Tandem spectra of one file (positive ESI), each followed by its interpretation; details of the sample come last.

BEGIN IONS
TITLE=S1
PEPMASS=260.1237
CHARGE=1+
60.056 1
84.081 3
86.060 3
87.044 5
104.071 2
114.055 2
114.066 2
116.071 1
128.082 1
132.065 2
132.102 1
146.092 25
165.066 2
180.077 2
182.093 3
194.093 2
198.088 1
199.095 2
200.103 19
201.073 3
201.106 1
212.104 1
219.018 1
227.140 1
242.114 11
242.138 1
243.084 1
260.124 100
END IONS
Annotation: Ion formula C10H18N3O5+; adduct and structure open. RT 21 s.
Peaks: 84.081 C5H10N+; 86.060 C4H8NO+; 87.044 C4H7O2+; 104.071 C4H10NO2+; 114.055 C5H8NO2+; 114.066 C4H8N3O+; 128.082 C5H10N3O+; 132.065 C5H10NO3+; 146.092 C5H12N3O2+; 165.066 C8H9N2O2+; 180.077 C8H10N3O2+; 182.093 C8H12N3O2+; 194.093 C9H12N3O2+; 198.088 C8H12N3O3+; 200.103 C8H14N3O3+; 212.104 C9H14N3O3+; 242.114 C10H16N3O4+; 260.124 precursor

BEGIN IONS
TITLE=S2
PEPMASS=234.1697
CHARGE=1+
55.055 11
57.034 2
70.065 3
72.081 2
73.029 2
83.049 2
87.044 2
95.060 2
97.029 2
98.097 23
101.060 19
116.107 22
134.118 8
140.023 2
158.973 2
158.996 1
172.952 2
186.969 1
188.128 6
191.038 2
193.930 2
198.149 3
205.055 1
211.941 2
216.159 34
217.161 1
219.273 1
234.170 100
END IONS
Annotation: Ion C11H24NO4+, likely [M+H]+ of C11H23NO4; structure open. RT 22 s.
Ranked candidates for C11H23NO4 [M+H]+: 11% CC(O)CN(CCCCC(=O)O)CC(C)O (in silico); 89% not listed
Peaks: 55.055 C4H7+; 57.034 C3H5O+; 70.065 C4H8N+; 72.081 C4H10N+; 73.029 C3H5O2+; 83.049 C5H7O+; 87.044 C4H7O2+; 97.029 C5H5O2+; 98.097 C6H12N+; 101.060 C5H9O2+; 116.107 C6H14NO+; 134.118 C6H16NO2+; 188.128 C9H18NO3+; 198.149 C11H20NO2+; 216.159 C11H22NO3+; 234.170 precursor

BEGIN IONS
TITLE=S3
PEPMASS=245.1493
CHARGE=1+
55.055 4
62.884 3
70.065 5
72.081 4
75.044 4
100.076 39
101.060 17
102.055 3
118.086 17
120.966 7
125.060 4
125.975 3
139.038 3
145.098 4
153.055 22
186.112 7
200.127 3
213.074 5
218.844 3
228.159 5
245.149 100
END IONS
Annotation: Ion formula C11H21N2O4+; adduct and structure open. Class: Carboxylic acids and derivatives. RT 29 s.
Peaks: 55.055 C4H7+; 70.065 C4H8N+; 72.081 C4H10N+; 75.044 C3H7O2+; 100.076 C5H10NO+; 101.060 C5H9O2+; 102.055 C4H8NO2+; 118.086 C5H12NO2+; 125.060 C7H9O2+; 145.098 C6H13N2O2+; 153.055 C8H9O3+; 186.112 C9H16NO3+; 200.127 C10H18NO3+; 245.149 precursor

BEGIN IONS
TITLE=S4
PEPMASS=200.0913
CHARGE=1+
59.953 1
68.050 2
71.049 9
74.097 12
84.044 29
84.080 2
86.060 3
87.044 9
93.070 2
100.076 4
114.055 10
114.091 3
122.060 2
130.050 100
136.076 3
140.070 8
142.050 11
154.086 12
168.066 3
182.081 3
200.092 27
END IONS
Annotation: Ion formula C9H14NO4+; adduct and structure open. Class: Carboxylic acids and derivatives. RT 31 s.
Ranked candidates for C9H13NO4 [M+H]+: 45% 5-oxo-1-(3-oxobutyl)pyrrolidine-2-carboxylic acid, CC(=O)CCN1C(=O)CCC1C(=O)O; 6% 1-butanoyl-5-oxopyrrolidine-2-carboxylic acid, CCCC(=O)N1C(=O)CCC1C(=O)O; 5% 1-(2-methylpropanoyl)-5-oxopyrrolidine-2-carboxylic acid, CC(C)C(=O)N1C(=O)CCC1C(=O)O; 4% 3-methyl-4-(3-oxobutyl)morpholine-2,5-dione, CC(=O)CCN1C(=O)COC(=O)C1C; 3% O=C1CCC(C(=O)OCC=CCO)N1 (in silico); 37% not listed
Peaks: 71.049 C4H7O+; 84.044 C4H6NO+; 87.044 C4H7O2+; 100.076 C5H10NO+; 114.055 C5H8NO2+; 130.050 C5H8NO3+; 140.070 C7H10NO2+; 142.050 C6H8NO3+; 154.086 C8H12NO2+; 200.092 precursor

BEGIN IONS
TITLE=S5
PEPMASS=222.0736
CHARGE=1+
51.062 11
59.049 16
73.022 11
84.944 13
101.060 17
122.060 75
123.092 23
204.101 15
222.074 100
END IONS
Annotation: Ion formula C9H13NNaO4+; adduct and structure open. Another ion of the same compound would help confirm this. RT 33 s.
Peaks: 59.049 C3H7O+; 101.060 C5H9O2+; 122.060 C7H8NO+; 222.074 precursor

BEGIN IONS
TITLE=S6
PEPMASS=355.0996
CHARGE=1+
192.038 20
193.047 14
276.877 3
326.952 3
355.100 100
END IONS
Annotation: Ion C14H20NaO9+, likely [M+Na]+ of C14H20O9; structure open. Class: Organooxygen compounds. RT 33 s.
Ranked candidates for C14H20O9 [M+Na]+: 16% Koaburaside, COc1cc(OC2OC(CO)C(O)C(O)C2O)cc(OC)c1O; 7% Leonuriside A, COc1cc(O)cc(OC)c1OC1OC(CO)C(O)C(O)C1O; 77% not listed
Peaks: 192.038 C8H9NaO4+•; 193.047 C8H10NaO4+; 355.100 precursor

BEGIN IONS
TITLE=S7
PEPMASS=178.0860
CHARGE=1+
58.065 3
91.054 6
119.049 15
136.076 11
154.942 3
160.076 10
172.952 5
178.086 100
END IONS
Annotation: Ion formula C10H12NO2+; adduct and structure open. RT 41 s.
Peaks: 58.065 C3H8N+; 91.054 C7H7+; 119.049 C8H7O+; 136.076 C8H10NO+; 160.076 C10H10NO+; 178.086 precursor

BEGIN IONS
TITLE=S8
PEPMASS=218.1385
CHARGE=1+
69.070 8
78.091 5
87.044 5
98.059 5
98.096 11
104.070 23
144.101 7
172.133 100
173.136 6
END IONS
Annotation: Ion formula C10H20NO4+; adduct and structure open. Class: Carboxylic acids and derivatives. RT 44 s.
Peaks: 69.070 C5H9+; 87.044 C4H7O2+; 98.059 C5H8NO+; 98.096 C6H12N+; 104.070 C4H10NO2+; 144.101 C7H14NO2+; 172.133 C9H18NO2+

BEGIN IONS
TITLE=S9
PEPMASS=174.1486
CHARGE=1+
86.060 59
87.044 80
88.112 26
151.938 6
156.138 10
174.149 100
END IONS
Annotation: Ion C9H20NO2+, likely [M+H]+ of C9H19NO2; structure open. Class: Carboxylic acids and derivatives. RT 54 s.
Ranked candidates for C9H19NO2 [M+H]+: 31% 4-(pentylamino)butanoic acid, CCCCCNCCCC(=O)O; 5% 4-(3-methylbutylamino)butanoic acid, CC(C)CCNCCCC(=O)O; 64% not listed
Peaks: 86.060 C4H8NO+; 87.044 C4H7O2+; 88.112 C5H14N+; 156.138 C9H18NO+; 174.149 precursor

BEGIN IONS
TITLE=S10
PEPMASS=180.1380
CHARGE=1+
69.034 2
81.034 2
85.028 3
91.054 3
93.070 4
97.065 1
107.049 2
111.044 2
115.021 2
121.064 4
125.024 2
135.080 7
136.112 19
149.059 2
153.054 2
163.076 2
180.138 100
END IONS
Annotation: Ion formula C11H18NO+; adduct and structure open. RT 58 s.
Peaks: 69.034 C4H5O+; 81.034 C5H5O+; 91.054 C7H7+; 93.070 C7H9+; 97.065 C6H9O+; 107.049 C7H7O+; 121.064 C8H9O+; 135.080 C9H11O+; 136.112 C9H14N+; 180.138 precursor

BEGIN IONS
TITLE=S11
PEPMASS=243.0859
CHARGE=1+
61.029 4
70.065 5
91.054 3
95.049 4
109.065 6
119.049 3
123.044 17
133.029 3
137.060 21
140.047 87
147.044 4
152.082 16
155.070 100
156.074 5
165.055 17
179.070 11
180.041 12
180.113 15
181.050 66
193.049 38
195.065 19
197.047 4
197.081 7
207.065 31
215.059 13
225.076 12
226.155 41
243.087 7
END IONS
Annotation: Ion C11H15O6+, likely [M+H]+ of C11H14O6; structure open. Class: Organooxygen compounds. RT 65 s.
Ranked candidates for C11H14O6 [M+H]+: 48% 2,3-dihydroxy-1-(4-hydroxy-3,5-dimethoxyphenyl)propan-1-one, COc1cc(C(=O)C(O)CO)cc(OC)c1O; 4% methyl 2-hydroxy-2-(4-hydroxy-3,5-dimethoxyphenyl)acetate, COC(=O)C(O)c1cc(OC)c(O)c(OC)c1; 48% not listed
Peaks: 61.029 C2H5O2+; 95.049 C6H7O+; 109.065 C7H9O+; 123.044 C7H7O2+; 137.060 C8H9O2+; 140.047 C7H8O3+•; 155.070 C8H11O3+; 165.055 C9H9O3+; 179.070 C10H11O3+; 180.041 C9H8O4+•; 181.050 C9H9O4+; 193.049 C10H9O4+; 195.065 C10H11O4+; 197.081 C10H13O4+; 207.065 C11H11O4+; 225.076 C11H13O5+; 243.087 precursor

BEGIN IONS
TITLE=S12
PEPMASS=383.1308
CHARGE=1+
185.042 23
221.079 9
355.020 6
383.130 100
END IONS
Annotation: Ion formula C16H24NaO9+; adduct and structure open. RT 75 s.
Ranked candidates for C16H24O9 [M+Na]+: 28% CC(=CC=CCC(C)C(=O)O)C(=O)OC1OC(CO)C(O)C(O)C1O; 8% CC12CCC(C(=O)OC3C(O)C(O)C(O)C(O)C3O)(OC1=O)C2(C)C; 64% not listed
Peaks: 185.042 C6H10NaO5+; 221.079 C10H14NaO4+; 383.130 precursor

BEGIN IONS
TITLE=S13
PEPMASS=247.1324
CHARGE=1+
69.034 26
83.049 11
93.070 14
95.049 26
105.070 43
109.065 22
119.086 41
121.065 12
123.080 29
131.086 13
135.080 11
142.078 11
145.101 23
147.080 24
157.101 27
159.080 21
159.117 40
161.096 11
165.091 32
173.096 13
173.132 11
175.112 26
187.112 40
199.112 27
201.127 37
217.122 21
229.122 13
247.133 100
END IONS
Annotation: Ion formula C15H19O3+; adduct and structure open. RT 94 s.
Peaks: 69.034 C4H5O+; 83.049 C5H7O+; 93.070 C7H9+; 95.049 C6H7O+; 105.070 C8H9+; 109.065 C7H9O+; 119.086 C9H11+; 121.065 C8H9O+; 123.080 C8H11O+; 131.086 C10H11+; 135.080 C9H11O+; 142.078 C11H10+•; 145.101 C11H13+; 147.080 C10H11O+; 157.101 C12H13+; 159.080 C11H11O+; 159.117 C12H15+; 161.096 C11H13O+; 165.091 C10H13O2+; 173.096 C12H13O+; 173.132 C13H17+; 175.112 C12H15O+; 187.112 C13H15O+; 199.112 C14H15O+; 201.127 C14H17O+; 217.122 C14H17O2+; 229.122 C15H17O2+; 247.133 precursor

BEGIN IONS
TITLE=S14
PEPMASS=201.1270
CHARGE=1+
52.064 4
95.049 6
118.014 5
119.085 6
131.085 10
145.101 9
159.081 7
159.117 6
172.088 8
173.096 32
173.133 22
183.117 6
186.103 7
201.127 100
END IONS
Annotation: Ion formula C14H17O+; adduct and structure open. Possibly an in-source product of S13. RT 96 s.
Peaks: 95.049 C6H7O+; 119.085 C9H11+; 131.085 C10H11+; 145.101 C11H13+; 159.081 C11H11O+; 159.117 C12H15+; 172.088 C12H12O+•; 173.096 C12H13O+; 173.133 C13H17+; 183.117 C14H15+; 186.103 C13H14O+•; 201.127 precursor

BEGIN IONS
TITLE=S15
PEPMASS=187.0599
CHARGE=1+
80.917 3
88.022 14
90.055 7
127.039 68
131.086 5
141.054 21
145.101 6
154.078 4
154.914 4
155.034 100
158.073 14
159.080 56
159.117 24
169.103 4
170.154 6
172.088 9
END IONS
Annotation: Ion C8H11O5+, likely [M+H]+ of C8H10O5; structure open. RT 103 s.
Ranked candidates for C8H10O5 [M+H]+: 5% dimethyl (2Z,4E)-2-hydroxyhexa-2,4-dienedioate, COC(=O)C=CC=C(O)C(=O)OC; 5% 4R-Talactone B, COC(=O)CC1=C(O)C(=O)OC1C; 90% not listed
Peaks: 127.039 C6H7O3+; 141.054 C7H9O3+; 155.034 C7H7O4+

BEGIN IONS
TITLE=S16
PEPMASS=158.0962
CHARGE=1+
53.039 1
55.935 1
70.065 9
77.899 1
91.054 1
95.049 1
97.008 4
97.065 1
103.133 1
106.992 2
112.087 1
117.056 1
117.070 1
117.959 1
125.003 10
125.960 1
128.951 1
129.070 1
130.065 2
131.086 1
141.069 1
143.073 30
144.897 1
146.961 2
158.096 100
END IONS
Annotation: Ion formula C11H12N+; adduct and structure open. Possibly formed in the source. RT 112 s.
Peaks: 53.039 C4H5+; 70.065 C4H8N+; 117.070 C9H9+; 130.065 C9H8N+; 131.086 C10H11+; 143.073 C10H9N+•; 158.096 precursor

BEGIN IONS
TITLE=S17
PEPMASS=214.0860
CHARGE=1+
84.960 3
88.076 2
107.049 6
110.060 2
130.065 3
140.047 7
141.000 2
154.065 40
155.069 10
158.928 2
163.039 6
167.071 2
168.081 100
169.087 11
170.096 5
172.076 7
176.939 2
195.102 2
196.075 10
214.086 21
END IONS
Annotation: Ion C13H12NO2+, likely [M+H]+ of C13H11NO2; structure open. RT 112 s.
Ranked candidates for C13H11NO2 [M+H]+: 7% 5-(1H-indol-3-yl)penta-2,4-dienoic acid, O=C(O)C=CC=Cc1c[nH]c2ccccc12; 5% 2-(3H-pyrrolo[1,2-a]indol-3-yl)acetic acid, O=C(O)CC1C=Cn2c1cc1ccccc12; 88% not listed
Peaks: 107.049 C7H7O+; 154.065 C11H8N+; 168.081 C12H10N+; 170.096 C12H12N+; 172.076 C11H10NO+; 196.075 C13H10NO+; 214.086 precursor

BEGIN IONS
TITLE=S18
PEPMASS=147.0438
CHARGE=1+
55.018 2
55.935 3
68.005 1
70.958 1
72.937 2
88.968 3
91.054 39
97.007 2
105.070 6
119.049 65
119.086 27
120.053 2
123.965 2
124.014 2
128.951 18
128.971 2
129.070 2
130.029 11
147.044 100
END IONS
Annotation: Ion formula C9H7O2+; adduct and structure open. Possibly formed in the source. RT 115 s.
Peaks: 91.054 C7H7+; 119.049 C8H7O+; 147.044 precursor

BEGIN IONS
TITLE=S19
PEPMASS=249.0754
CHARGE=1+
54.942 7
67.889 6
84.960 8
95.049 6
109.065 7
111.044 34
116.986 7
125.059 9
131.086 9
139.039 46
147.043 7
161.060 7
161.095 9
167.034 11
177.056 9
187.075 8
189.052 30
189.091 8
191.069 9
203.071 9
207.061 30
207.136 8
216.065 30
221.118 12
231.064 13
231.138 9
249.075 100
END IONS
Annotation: Ion formula C13H13O5+; adduct and structure open. RT 128 s.
Ranked candidates: 15% xanthocerin, CC1=CC(=O)OC2Cc3c(O)cc(O)cc3OC12 as [M+H]+; 8% 6,7-dihydroxy-5-methyl-2-(2-oxopropyl)chromen-4-one, CC(=O)Cc1cc(=O)c2c(C)c(O)c(O)cc2o1 as [M+H]+; 6% Fuzhuanin B, CC1(O)CC(=O)OC2Cc3c(O)cc(O)cc3OC21 as [M+H-H2O]+; 71% not listed
Peaks: 95.049 C6H7O+; 109.065 C7H9O+; 111.044 C6H7O2+; 125.059 C7H9O2+; 131.086 C10H11+; 139.039 C7H7O3+; 147.043 C9H7O2+; 161.060 C10H9O2+; 161.095 C11H13O+; 167.034 C8H7O4+; 187.075 C12H11O2+; 191.069 C11H11O3+; 203.071 C12H11O3+; 249.075 precursor

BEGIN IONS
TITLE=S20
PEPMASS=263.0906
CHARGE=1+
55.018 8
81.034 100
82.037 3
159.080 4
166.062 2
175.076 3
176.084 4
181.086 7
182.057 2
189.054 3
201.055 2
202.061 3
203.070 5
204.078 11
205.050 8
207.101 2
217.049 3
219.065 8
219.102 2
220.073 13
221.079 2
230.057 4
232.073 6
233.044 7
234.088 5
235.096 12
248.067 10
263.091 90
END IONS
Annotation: Ion formula C14H15O5+; adduct and structure open. RT 130 s.
Peaks: 55.018 C3H3O+; 81.034 C5H5O+; 181.086 C10H13O3+; 203.070 C12H11O3+; 204.078 C12H12O3+•; 205.050 C11H9O4+; 219.065 C12H11O4+; 220.073 C12H12O4+•; 233.044 C12H9O5+; 235.096 C13H15O4+; 263.091 precursor

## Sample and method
Organism or sample type: Homo sapiens
Instrument: Q Exactive
Study design: Human stool metabolomics from healthy adults sampled at baseline and during sleep restriction or sleep loss. Samples were collected at two visits, with repeated injections of each sample. Blanks, wash runs and a standard mix serve as controls.
Run details: method: C18 reverse phase, positive mode, Q Exactive; time: visit 1; treatment: baseline (normal sleep); extract: ethanol-water (9:1); material: stool
Study: ONR Primary - Stool
Tags: metabolomics, GNPS, Humans, Sleep
